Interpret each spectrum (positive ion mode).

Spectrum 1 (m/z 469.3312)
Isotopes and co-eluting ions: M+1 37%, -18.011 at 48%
strong (>30%): 55.0551 [C4H7+] 67.0550 [C5H7+] 79.0549 [C6H7+] 81.0705 [C6H9+] 91.0548 [C7H7+] 93.0703 [C7H9+] 95.0860 [C7H11+] 105.0703 [C8H9+] 107.0860 [C8H11+] 119.0858 [C9H11+] 121.1014 [C9H13+] 129.0700 [C10H9+] 131.0857 [C10H11+] 133.1012 [C10H13+] 145.1012 [C11H13+] 159.1168 [C12H15+]
medium (5-30%): 95.0497 [C6H7O+] 117.0701 [C9H9+] 143.0855 [C11H11+] 147.1166 [C11H15+] 157.1015 [C12H13+] 173.1327 [C13H17+]
Interpretation: Composition C30H45O4+; not identified further. It comes off at 4.8 min. Collision energy 60.

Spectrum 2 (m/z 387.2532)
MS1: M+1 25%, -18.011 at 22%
strong (>30%): 67.0549 [C5H7+] 79.0550 [C6H7+] 81.0704 [C6H9+] 91.0547 [C7H7+] 95.0861 [C7H11+] 105.0704 [C8H9+] 119.0860 [C9H11+] 145.1010 [C11H13+] 173.0962 [C12H13O+]
medium (5-30%): 55.0551 [C4H7+] 72.0816 93.0706 [C7H9+] 95.0496 [C6H7O+] 107.0858 [C8H11+] 117.0700 [C9H9+] 129.0704 [C10H9+] 131.0851 [C10H11+] 133.1012 [C10H13+] 158.0724 [C11H10O+•] 191.1065 [C12H15O2+] 351.2317 369.2432 [C24H33O3+ (H2O lost)]
Interpretation: Composition C24H35O4+; not identified further. It comes off at 5.1 min. Collision energy 60.

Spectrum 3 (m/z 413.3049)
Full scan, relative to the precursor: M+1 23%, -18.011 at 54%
strong (>30%): 55.0551 [C4H7+] 67.0551 [C5H7+] 69.0706 [C5H9+] 79.0549 [C6H7+] 81.0705 [C6H9+] 91.0548 [C7H7+] 93.0704 [C7H9+] 95.0497 [C6H7O+] 95.0859 [C7H11+] 105.0702 [C8H9+] 107.0858 [C8H11+] 109.1014 [C8H13+] 119.0859 [C9H11+] 131.0858 [C10H11+] 143.0855 [C11H11+] 145.1012 [C11H13+]
medium (5-30%): 117.0698 [C9H9+] 121.1012 [C9H13+] 128.0622 [C10H8+•] 129.0701 [C10H9+] 155.0854 [C12H11+] 159.1167 [C12H15+]
Interpretation: Composition C27H41O3+; not identified further. Likely class: Steroids and steroid derivatives. It comes off at 4.5 min. Collision energy 60.

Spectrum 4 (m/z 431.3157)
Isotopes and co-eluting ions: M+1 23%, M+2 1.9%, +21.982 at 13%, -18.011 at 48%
strong (>30%): 55.0551 [C4H7+] 67.0551 [C5H7+] 79.0549 [C6H7+] 81.0705 [C6H9+] 91.0548 [C7H7+] 93.0704 [C7H9+] 95.0860 [C7H11+] 105.0703 [C8H9+] 107.0859 [C8H11+] 119.0858 [C9H11+] 413.3021
medium (5-30%): 69.0707 [C5H9+] 95.0496 [C6H7O+] 109.1014 [C8H13+] 121.1013 [C9H13+] 129.0699 [C10H9+] 131.0858 [C10H11+] 133.1010 [C10H13+] 145.1016 [C11H13+] 147.1166 [C11H15+] 159.1171 [C12H15+] 161.1323 [C12H17+]
Interpretation: Likely formula C27H42O4 ([M+H]+, ion C27H43O4+). Likely class: Steroids and steroid derivatives. It comes off at 5.0 min. Collision energy 60.

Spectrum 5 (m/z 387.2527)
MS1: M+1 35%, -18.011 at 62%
strong (>30%): 55.0551 [C4H7+] 67.0550 [C5H7+] 79.0549 [C6H7+] 81.0706 [C6H9+] 91.0546 [C7H7+] 93.0703 [C7H9+] 95.0496 [C6H7O+] 95.0859 [C7H11+] 105.0702 [C8H9+] 107.0859 [C8H11+] 117.0700 [C9H9+] 119.0855 [C9H11+] 128.0621 [C10H8+•] 129.0699 [C10H9+] 131.0855 [C10H11+] 133.1011 [C10H13+] 143.0855 [C11H11+] 145.1006 155.0851 369.2421
medium (5-30%): 157.1012 [C12H13+] 351.2312
Interpretation: Composition C24H35O4+; not identified further. It comes off at 4.2 min. Collision energy 60.

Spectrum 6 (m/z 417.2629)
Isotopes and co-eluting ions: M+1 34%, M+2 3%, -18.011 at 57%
strong (>30%): 55.0551 [C4H7+] 67.0549 [C5H7+] 79.0548 [C6H7+] 81.0704 [C6H9+] 91.0548 [C7H7+] 93.0703 [C7H9+] 95.0497 [C6H7O+] 95.0861 [C7H11+] 105.0704 [C8H9+] 107.0857 [C8H11+] 117.0701 [C9H9+] 119.0854 [C9H11+] 128.0622 [C10H8+•] 143.0852 [C11H11+] 167.0703 [C9H11O3+]
medium (5-30%): 70.0659 109.1014 [C8H13+] 115.0545 [C9H7+] 129.0701 [C10H9+] 131.0855 [C10H11+] 133.1009 [C10H13+] 145.1014 [C11H13+]
Interpretation: Ion C25H37O5+; neutral C25H36O5, RDBE 8; structure open. It comes off at 4.4 min. Collision energy 60.

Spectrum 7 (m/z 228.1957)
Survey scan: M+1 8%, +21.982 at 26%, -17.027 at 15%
strong (>30%): 55.0551 [C4H7+] 67.0550 [C5H7+] 81.0705 [C6H9+] 95.0861 [C7H11+] 109.1016 [C8H13+]
medium (5-30%): 55.9353 57.0707 [C4H9+] 60.0816 [C3H10N+] 69.0707 [C5H9+] 79.0550 [C6H7+] 83.0862 [C6H11+] 91.0547 [C7H7+] 93.0704 [C7H9+] 97.1017 [C7H13+] 119.0859 [C9H11+] 175.1484 [C13H19+ (2 H2O + NH3 lost)]
weak (<5%): 57.0344 97.0653 116.1435 118.9674 133.1013 193.1588
Interpretation: Composition C13H26NO2+; not identified further. It comes off at 5.4 min. Collision energy 60.

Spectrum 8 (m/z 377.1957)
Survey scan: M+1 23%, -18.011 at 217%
strong (>30%): 79.0549 [C6H7+] 91.0548 [C7H7+] 95.0497 [C6H7O+] 121.0651 [C8H9O+] 137.0597 [C8H9O2+] 151.0753 [C9H11O2+] 177.0910 [C11H13O2+] 189.0912 [C12H13O2+] 203.1066 [C13H15O2+]
medium (5-30%): 94.0418 [C6H6O+•] 103.0545 [C8H7+] 105.0703 [C8H9+] 107.0495 [C7H7O+] 115.0544 [C9H7+] 117.0703 [C9H9+] 122.0364 [C7H6O2+•] 128.0621 [C10H8+•] 129.0703 [C10H9+] 145.0646 [C10H9O+] 174.0677 [C11H10O2+•] 188.0832 [C12H12O2+•] 341.1751
Interpretation: Likely formula C21H28O6 ([M+H]+, ion C21H29O6+). It comes off at 4.6 min. Collision energy 60.
Candidates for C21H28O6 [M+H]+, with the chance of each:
1,2-bis(3,4-dimethoxyphenyl)pentane-1,5-diol, COc1ccc(C(O)C(CCCO)c2ccc(OC)c(OC)c2)cc1OC, p=0.15
other, p=0.85

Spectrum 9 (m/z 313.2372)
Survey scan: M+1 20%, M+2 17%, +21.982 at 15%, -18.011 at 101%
strong (>30%): 55.0187 [C3H3O+] 55.0551 [C4H7+] 67.0550 [C5H7+] 71.0862 [C5H11+] 79.0552 [C6H7+] 81.0705 [C6H9+] 83.0497 [C5H7O+] 91.0549 [C7H7+] 93.0706 [C7H9+] 95.0860 [C7H11+] 141.1272 [C9H17O+] 277.2158
medium (5-30%): 57.0344 [C3H5O+] 57.0707 [C4H9+] 69.0705 [C5H9+] 71.0499 [C4H7O+] 99.0808 [C6H11O+] 105.0702 [C8H9+] 107.0858 [C8H11+] 109.1017 [C8H13+] 119.0856 [C9H11+] 169.1223 [C10H17O2+]
Interpretation: Composition C18H33O4+; not identified further. It comes off at 5.3 min. Collision energy 60.

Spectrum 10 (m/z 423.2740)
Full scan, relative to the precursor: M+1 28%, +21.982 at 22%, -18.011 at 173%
strong (>30%): 55.0551 [C4H7+] 67.0550 [C5H7+] 72.0816 79.0549 [C6H7+] 81.0706 [C6H9+] 91.0548 [C7H7+] 93.0704 [C7H9+] 95.0860 [C7H11+] 105.0703 [C8H9+] 107.0860 [C8H11+] 114.0916 117.0701 [C9H9+] 119.0858 [C9H11+] 131.0857 [C10H11+]
medium (5-30%): 69.0708 [C5H9+] 95.0496 [C6H7O+] 121.1015 [C9H13+] 133.1015 [C10H13+] 145.1008 [C11H13+] 159.1171 [C12H15+] 257.1899 405.2630
Interpretation: Composition C24H39O6+; not identified further. It comes off at 5.2 min. Collision energy 60.

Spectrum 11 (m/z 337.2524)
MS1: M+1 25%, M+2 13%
strong (>30%): 55.0551 [C4H7+] 67.0550 [C5H7+] 79.0549 [C6H7+] 81.0705 [C6H9+] 91.0547 [C7H7+] 93.0704 [C7H9+] 95.0861 [C7H11+] 105.0703 [C8H9+] 107.0860 [C8H11+] 119.0858 [C9H11+] 128.0620 [C10H8+•] 129.0699 [C10H9+] 131.0856 [C10H11+] 143.0852 [C11H11+] 145.1011 [C11H13+] 157.1010 [C12H13+] 159.1168 [C12H15+] 319.2414 337.2521 [C24H33O+ (precursor)]
medium (5-30%): 69.0707 [C5H9+] 95.0496 [C6H7O+] 117.0702 [C9H9+]
Interpretation: Composition C24H33O+; not identified further. It comes off at 4.6 min. Collision energy 60.

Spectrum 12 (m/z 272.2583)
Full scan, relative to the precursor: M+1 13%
strong (>30%): 55.0551 [C4H7+] 56.0504 [C3H6N+] 57.0708 [C4H9+] 60.0452 [C2H6NO+] 67.0551 [C5H7+] 242.2479 [C15H32NO+ (CH2O lost)] 254.2477 272.2580 [C16H34NO2+ (precursor)]
medium (5-30%): 69.0706 [C5H9+] 70.0659 [C4H8N+] 71.0864 [C5H11+] 79.0549 [C6H7+] 81.0706 [C6H9+] 83.0864 [C6H11+] 86.0606 [C4H8NO+] 91.0548 [C7H7+] 93.0705 [C7H9+] 95.0861 [C7H11+] 226.2528
weak (<5%): 72.0453 [C3H6NO+] 83.0496 [C5H7O+] 113.0291
Interpretation: Composition C16H34NO2+; not identified further. It comes off at 5.4 min. Collision energy 60.

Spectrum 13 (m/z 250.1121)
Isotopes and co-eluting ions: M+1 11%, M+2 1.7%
strong (>30%): 134.0461 [C5H4N5+] 182.0495 [C6H8N5S+ (C5H8 lost)]
medium (5-30%): 69.0707 [C5H9+] 107.0356 [C4H3N4+] 109.0511 [C4H5N4+] 149.9996 152.0566 165.0229 [C6H5N4S+ (C5H11N lost)] 167.0265 194.0493 [C7H8N5S+ (C4H8 lost)] 250.1119 [C11H16N5S+ (precursor)]
weak (<5%): 53.0030 67.0550 79.0549 80.0249 82.0404 91.0549 92.0250 108.0432 140.0278 183.0526
Interpretation: Likely formula C11H15N5S ([M+H]+, ion C11H16N5S+). Likely class: Imidazopyrimidines. It comes off at 4.7 min. Collision energy 60.
Candidates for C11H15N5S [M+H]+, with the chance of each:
N-(3-methylbut-2-enyl)-2-methylsulfanyl-7H-purin-6-amine, CSc1nc(NCC=C(C)C)c2[nH]cnc2n1, p=0.34
other, p=0.66

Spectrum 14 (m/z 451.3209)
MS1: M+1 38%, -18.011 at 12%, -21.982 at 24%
strong (>30%): 55.0551 [C4H7+] 67.0551 [C5H7+] 79.0550 [C6H7+] 81.0705 [C6H9+] 91.0548 [C7H7+] 93.0704 [C7H9+] 95.0859 [C7H11+] 105.0701 [C8H9+] 107.0857 [C8H11+] 119.0857 [C9H11+] 121.1013 [C9H13+] 128.0622 [C10H8+•] 131.0856 [C10H11+] 141.0695 [C11H9+] 142.0777 [C11H10+•] 143.0856 [C11H11+] 145.1013 [C11H13+] 157.1011 [C12H13+] 159.1168 [C12H15+] 169.1011 [C13H13+]
medium (5-30%): 69.0707 [C5H9+] 129.0699 [C10H9+]
Interpretation: Composition C30H43O3+; not identified further. It comes off at 5.1 min. Collision energy 60.

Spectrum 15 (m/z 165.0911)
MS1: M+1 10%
strong (>30%): 67.0550 [C5H7+ (C5H6O2 lost)] 83.9304 107.0496 [C7H7O+ (C3H6O lost)] 137.0961 [C9H13O+ (CO lost)] 165.0909 [C10H13O2+ (precursor)]
medium (5-30%): 55.0551 [C4H7+] 79.0550 [C6H7+ (C4H6O2 lost)] 81.0706 [C6H9+ (C4H4O2 lost)] 83.0498 [C5H7O+ (C5H6O lost)] 91.0548 [C7H7+ (C3H6O2 lost)] 95.0496 [C6H7O+ (C4H6O lost)] 101.9409 103.0543 [C8H7+ (C2H6O2 lost)] 109.1015 [C8H13+ (C2O2 lost)] 119.0859 [C9H11+ (CH2O2 lost)] 119.9511 122.0728 [C8H10O+•] 142.9670
weak (<5%): 53.0394 [C4H5+] 65.0393 [C5H5+] 69.0706 [C5H9+ (C5H4O2 lost)] 95.0861 [C7H11+ (C3H2O2 lost)]
Interpretation: Composition C10H13O2+; not identified further. It comes off at 5.2 min. Collision energy 60.
Candidates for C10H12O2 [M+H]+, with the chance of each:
Duroquinone, CC1=C(C)C(=O)C(C)=C(C)C1=O, p=0.25
CC1=C2CCC(C)C=C2OC1=O, p=0.03
other, p=0.72

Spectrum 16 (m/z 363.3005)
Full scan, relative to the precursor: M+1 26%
strong (>30%): 55.0551 [C4H7+] 67.0550 [C5H7+] 69.0707 [C5H9+] 72.0815 [C4H10N+] 79.0548 [C6H7+] 81.0706 [C6H9+] 91.0547 [C7H7+] 93.0704 [C7H9+] 105.0702 [C8H9+] 117.0701 [C9H9+] 119.0859 [C9H11+] 131.0858 [C10H11+] 346.2730
medium (5-30%): 55.0187 [C3H3O+] 95.0497 [C6H7O+] 95.0861 [C7H11+] 107.0860 [C8H11+] 121.1012 [C9H13+] 133.1011 [C10H13+] 135.0804 [C9H11O+] 159.1167 [C12H15+] 327.2303
Interpretation: Tentative composition C22H39N2O2+. It comes off at 4.4 min. Collision energy 60.

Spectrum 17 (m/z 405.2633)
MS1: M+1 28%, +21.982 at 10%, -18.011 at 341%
strong (>30%): 55.0552 [C4H7+] 67.0550 [C5H7+] 79.0548 [C6H7+] 81.0706 [C6H9+] 91.0548 [C7H7+] 93.0703 [C7H9+] 95.0495 [C6H7O+] 95.0860 [C7H11+] 105.0703 [C8H9+] 107.0858 [C8H11+] 119.0859 [C9H11+] 131.0854 [C10H11+] 143.0852 [C11H11+] 145.1014 [C11H13+]
medium (5-30%): 69.0707 [C5H9+] 81.0342 [C5H5O+] 85.0657 [C5H9O+] 109.1015 [C8H13+] 117.0701 [C9H9+] 121.1014 [C9H13+] 129.0697 [C10H9+] 133.1011 [C10H13+]
Interpretation: Composition C24H37O5+; not identified further. It comes off at 5.2 min. Collision energy 60.

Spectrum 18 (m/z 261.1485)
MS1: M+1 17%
strong (>30%): 79.0549 [C6H7+] 91.0547 [C7H7+] 105.0703 [C8H9+] 119.0858 [C9H11+] 159.0803 [C11H11O+] 243.1377
medium (5-30%): 55.0550 [C4H7+] 60.0452 67.0550 [C5H7+] 71.0499 [C4H7O+] 81.0706 [C6H9+] 115.0547 [C9H7+] 120.0937 [C9H12+•] 129.0700 [C10H9+] 131.0857 [C10H11+] 133.1014 [C10H13+] 143.0855 [C11H11+] 145.1012 [C11H13+] 173.0962 [C12H13O+ (C4H8O2 lost)] 199.1119 [C14H15O+ (C2H6O2 lost)] 215.1432 [C15H19O+ (CH2O2 lost)] 261.1484 [C16H21O3+ (precursor)]
Interpretation: Composition C16H21O3+; not identified further. It comes off at 4.7 min. Collision energy 60.

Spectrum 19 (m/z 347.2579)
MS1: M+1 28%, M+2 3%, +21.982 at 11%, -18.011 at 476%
strong (>30%): 67.0551 [C5H7+] 79.0549 [C6H7+] 81.0705 [C6H9+] 91.0547 [C7H7+] 93.0704 [C7H9+] 95.0861 [C7H11+] 105.0702 [C8H9+] 107.0860 [C8H11+] 119.0858 [C9H11+] 121.1014 [C9H13+] 131.0855 [C10H11+] 133.1012 [C10H13+] 145.1013 [C11H13+] 161.1323 [C12H17+] 255.2109 [C19H27+ (C3H8O3 lost)] 329.2475
medium (5-30%): 55.0551 [C4H7+] 117.0704 [C9H9+] 135.1168 [C10H15+] 147.1167 [C11H15+] 173.1325 [C13H17+] 193.1221 [C12H17O2+]
Interpretation: Composition C22H35O3+; not identified further. Likely class: Steroids and steroid derivatives. It comes off at 4.9 min. Collision energy 60.

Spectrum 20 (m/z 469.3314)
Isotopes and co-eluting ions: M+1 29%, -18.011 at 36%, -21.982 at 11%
strong (>30%): 67.0552 [C5H7+] 79.0549 [C6H7+] 81.0705 [C6H9+] 91.0548 [C7H7+] 93.0704 [C7H9+] 95.0861 [C7H11+] 105.0703 [C8H9+] 107.0861 [C8H11+] 119.0857 [C9H11+] 131.0857 [C10H11+] 133.1013 [C10H13+] 145.1011 [C11H13+] 159.1166 [C12H15+] 173.1320
medium (5-30%): 55.0551 [C4H7+] 95.0496 [C6H7O+] 109.1015 [C8H13+] 121.1014 [C9H13+] 128.0620 [C10H8+•] 141.0697 [C11H9+] 143.0854 [C11H11+] 157.1010 [C12H13+]
Interpretation: Composition C30H45O4+; not identified further. It comes off at 5.3 min. Collision energy 60.

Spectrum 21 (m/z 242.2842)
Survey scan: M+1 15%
strong (>30%): 242.2840 [C16H36N+ (precursor)]
medium (5-30%): 57.0708 [C4H9+] 57.9356 74.0971 [C4H12N+] 158.1904 [C10H24N+ (C6H12 lost)]
weak (<5%): 55.0551 [C4H7+] 58.9538 67.0551 71.9500 72.9164 73.9304 81.0706 84.9942 91.0549 99.0739 102.1281 [C6H16N+] 114.9561 152.1521 156.1752 [C10H22N+ (C6H14 lost)] 178.9603 186.2217 [C12H28N+ (C4H8 lost)]
Interpretation: Composition C16H36N+; not identified further. Likely class: Organonitrogen compounds. It comes off at 5.0 min. Collision energy 60.

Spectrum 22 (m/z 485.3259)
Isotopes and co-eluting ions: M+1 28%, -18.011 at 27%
strong (>30%): 67.0550 [C5H7+] 79.0549 [C6H7+] 81.0706 [C6H9+] 91.0547 [C7H7+] 93.0704 [C7H9+] 95.0861 [C7H11+] 105.0703 [C8H9+] 107.0859 [C8H11+] 119.0857 [C9H11+] 131.0856 [C10H11+] 133.1010 [C10H13+] 143.0853 [C11H11+] 145.1012 [C11H13+] 157.1013 [C12H13+] 159.1167 [C12H15+] 187.1478
medium (5-30%): 55.0550 [C4H7+] 109.1014 [C8H13+] 117.0703 [C9H9+] 121.1010 [C9H13+] 129.0701 [C10H9+] 173.1322 [C13H17+]
Interpretation: Composition C30H45O5+; not identified further. It comes off at 5.4 min. Collision energy 60.

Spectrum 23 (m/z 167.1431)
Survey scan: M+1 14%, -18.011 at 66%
strong (>30%): 55.0551 [C4H7+] 67.0550 [C5H7+] 69.0707 [C5H9+ (C6H10O lost)] 79.0549 [C6H7+ (C5H12O lost)] 81.0705 [C6H9+ (C5H10O lost)] 83.0862 [C6H11+ (C5H8O lost)] 84.9603 93.0704 [C7H9+ (C4H10O lost)] 149.1325 [C11H17+ (H2O lost)] 167.1431 [C11H19O+ (precursor)]
medium (5-30%): 56.9656 78.0471 [C6H6+•] 91.0548 [C7H7+ (C4H12O lost)] 95.0497 [C6H7O+ (C5H12 lost)] 95.0860 [C7H11+ (C4H8O lost)] 97.0653 [C6H9O+ (C5H10 lost)] 102.9485 102.9707 107.0859 [C8H11+ (C3H8O lost)] 109.1014 [C8H13+ (C3H6O lost)] 121.1015 [C9H13+ (C2H6O lost)] 123.0443
Interpretation: Composition C11H19O+; not identified further. It comes off at 4.8 min. Collision energy 60.

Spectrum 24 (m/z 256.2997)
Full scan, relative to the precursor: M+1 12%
strong (>30%): 57.0707 [C4H9+] 256.2994 [C17H38N+ (precursor)]
medium (5-30%): 71.0862 [C5H11+] 144.1745 [C9H22N+]
weak (<5%): 53.0030 55.0551 [C4H7+] 67.0550 74.0503 81.0704 91.0546 93.0704 110.1416 178.9304
Interpretation: Composition C17H38N+; not identified further. Likely class: Organonitrogen compounds. It comes off at 5.3 min. Collision energy 60.

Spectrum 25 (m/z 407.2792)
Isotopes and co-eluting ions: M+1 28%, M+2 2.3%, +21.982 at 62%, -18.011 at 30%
strong (>30%): 55.0552 [C4H7+] 67.0551 [C5H7+] 79.0550 [C6H7+] 81.0705 [C6H9+] 91.0547 [C7H7+] 93.0704 [C7H9+] 95.0861 [C7H11+] 105.0703 [C8H9+] 107.0859 [C8H11+] 119.0858 [C9H11+] 353.2467
medium (5-30%): 109.1017 [C8H13+] 117.0700 [C9H9+] 121.1014 [C9H13+] 131.0858 [C10H11+] 133.1011 [C10H13+] 143.0853 [C11H11+] 145.1011 [C11H13+] 147.1166 [C11H15+] 157.1013 [C12H13+] 159.1168 [C12H15+] 335.2366
Interpretation: Composition C24H39O5+; not identified further. Likely class: Steroids and steroid derivatives. It comes off at 5.5 min. Collision energy 60.

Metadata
Sample origin: Rattus norvegicus
MS platform: Thermo Q Exactive Orbitrap
Run details: material: feces; time: 2 weeks; dose: 100 mg/kg body weight; health: CCl4-induced liver fibrosis; treatment: 40% CCl4 + corn oil(Two times each week)
Data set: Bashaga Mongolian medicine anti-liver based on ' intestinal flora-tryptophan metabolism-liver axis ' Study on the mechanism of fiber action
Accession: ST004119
